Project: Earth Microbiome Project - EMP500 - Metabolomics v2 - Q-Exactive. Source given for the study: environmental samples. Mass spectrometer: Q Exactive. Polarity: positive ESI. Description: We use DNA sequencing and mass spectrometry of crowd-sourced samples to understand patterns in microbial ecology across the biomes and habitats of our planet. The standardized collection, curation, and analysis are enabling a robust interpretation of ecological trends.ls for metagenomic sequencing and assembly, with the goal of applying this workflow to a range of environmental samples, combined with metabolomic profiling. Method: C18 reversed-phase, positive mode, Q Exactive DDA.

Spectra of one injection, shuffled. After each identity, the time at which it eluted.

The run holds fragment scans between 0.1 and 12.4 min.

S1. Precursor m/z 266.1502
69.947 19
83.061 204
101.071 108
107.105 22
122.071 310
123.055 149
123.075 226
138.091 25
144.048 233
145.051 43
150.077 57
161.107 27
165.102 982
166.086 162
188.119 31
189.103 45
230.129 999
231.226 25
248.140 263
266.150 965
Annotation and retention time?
Ion formula probably C13H20N3O3+. Observed at 23 s.
Assigned peaks: 266.150 precursor | 248.140 C13H18N3O2+ (loss of H2O) | 230.129 C13H16N3O+ (loss of 2 H2O) | 189.103 C11H13N2O+ (loss of C2H7NO2) | 166.086 C9H12NO2+ | 165.102 C9H13N2O+ | 123.055 C6H7N2O+ | 122.071 C6H8N3+ | 101.071 C4H9N2O+ | 83.061 C4H7N2+

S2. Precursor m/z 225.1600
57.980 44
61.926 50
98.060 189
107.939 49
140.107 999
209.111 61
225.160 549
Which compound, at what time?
Ion C12H21N2O2+, likely [M+H]+ of C12H20N2O2; structure open. Observed at 145 s.
Assigned peaks: 225.160 precursor | 140.107 C8H14NO+ (loss of C4H7NO) | 98.060 C5H8NO+

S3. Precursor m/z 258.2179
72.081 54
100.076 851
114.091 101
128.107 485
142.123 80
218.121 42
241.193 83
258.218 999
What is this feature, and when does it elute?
Ion C13H28N3O2+, likely [M+H]+ of C13H27N3O2; structure open. Observed at 29 s.
Assigned peaks: 258.218 precursor | 142.123 C8H16NO+ | 128.107 C7H14NO+ | 114.091 C6H12NO+ | 100.076 C5H10NO+ | 72.081 C4H10N+
Possible structures for C13H27N3O2 [M+H]+ (probability): CCCC(=O)NCCCCNCCCNC(C)=O (in silico) (12%) | CCCC(=O)NCCCNCCCCNC(C)=O (in silico) (7%) | none of these (81%)

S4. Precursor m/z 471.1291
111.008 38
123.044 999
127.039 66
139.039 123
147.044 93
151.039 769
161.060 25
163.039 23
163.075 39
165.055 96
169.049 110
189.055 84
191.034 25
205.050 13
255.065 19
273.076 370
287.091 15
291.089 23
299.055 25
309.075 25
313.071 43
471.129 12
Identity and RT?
Ion formula probably C24H23O10+. Observed at 167 s.
Assigned peaks: 471.129 precursor | 313.071 C17H13O6+ | 273.076 C15H13O5+ | 189.055 C11H9O3+ | 169.049 C8H9O4+ | 165.055 C9H9O3+ | 151.039 C8H7O3+ | 147.044 C9H7O2+ | 139.039 C7H7O3+ | 127.039 C6H7O3+ | 123.044 C7H7O2+

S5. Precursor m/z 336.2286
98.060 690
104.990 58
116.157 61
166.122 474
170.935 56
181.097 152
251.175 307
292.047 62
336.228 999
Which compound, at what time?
Ion formula probably C18H30N3O3+. Observed at 167 s.
Assigned peaks: 336.228 precursor | 251.175 C14H23N2O2+ (loss of C4H7NO) | 181.097 C9H13N2O2+ | 166.122 C10H16NO+ | 98.060 C5H8NO+
Possible structures for C18H29N3O3 [M+H]+ (probability): 1-[3,5-bis(2-oxopyrrolidin-1-yl)hexyl]pyrrolidin-2-one, CC(CC(CCN1CCCC1=O)N1CCCC1=O)N1CCCC1=O (16%) | none of these (84%)

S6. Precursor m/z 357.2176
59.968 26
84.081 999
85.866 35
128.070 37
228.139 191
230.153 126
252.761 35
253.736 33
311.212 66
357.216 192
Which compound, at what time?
Ion formula C21H29N2O3+; adduct and structure open. Observed at 166 s.
Assigned peaks: 357.216 precursor | 311.212 C20H27N2O+ (loss of CH2O2) | 230.153 C15H20NO+ | 228.139 C15H18NO+ | 84.081 C5H10N+

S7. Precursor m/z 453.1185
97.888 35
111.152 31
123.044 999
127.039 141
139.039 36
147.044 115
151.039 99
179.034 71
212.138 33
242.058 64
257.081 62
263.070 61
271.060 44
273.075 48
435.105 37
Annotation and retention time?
Ion formula C24H21O9+; adduct and structure open. Observed at 167 s.
Assigned peaks: 273.075 C15H13O5+ | 271.060 C15H11O5+ | 263.070 C17H11O3+ | 257.081 C15H13O4+ | 179.034 C9H7O4+ | 151.039 C8H7O3+ | 147.044 C9H7O2+ | 127.039 C6H7O3+ | 123.044 C7H7O2+

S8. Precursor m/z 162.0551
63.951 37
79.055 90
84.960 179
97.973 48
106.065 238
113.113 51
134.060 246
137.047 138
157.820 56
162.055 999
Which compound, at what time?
Ion formula C9H8NO2+; adduct and structure open. Observed at 134 s.
Assigned peaks: 162.055 precursor | 137.047 C7H7NO2+• | 134.060 C8H8NO+ (loss of CO) | 106.065 C7H8N+ (loss of C2O2) | 79.055 C6H7+ (loss of C3HNO2)
Possible structures for C9H7NO2 [M+H]+ (probability): 1-Methylisatin, CN1C(=O)C(=O)c2ccccc21 (41%) | Cn1c2occc2c2ccoc21 (3%) | none of these (56%)
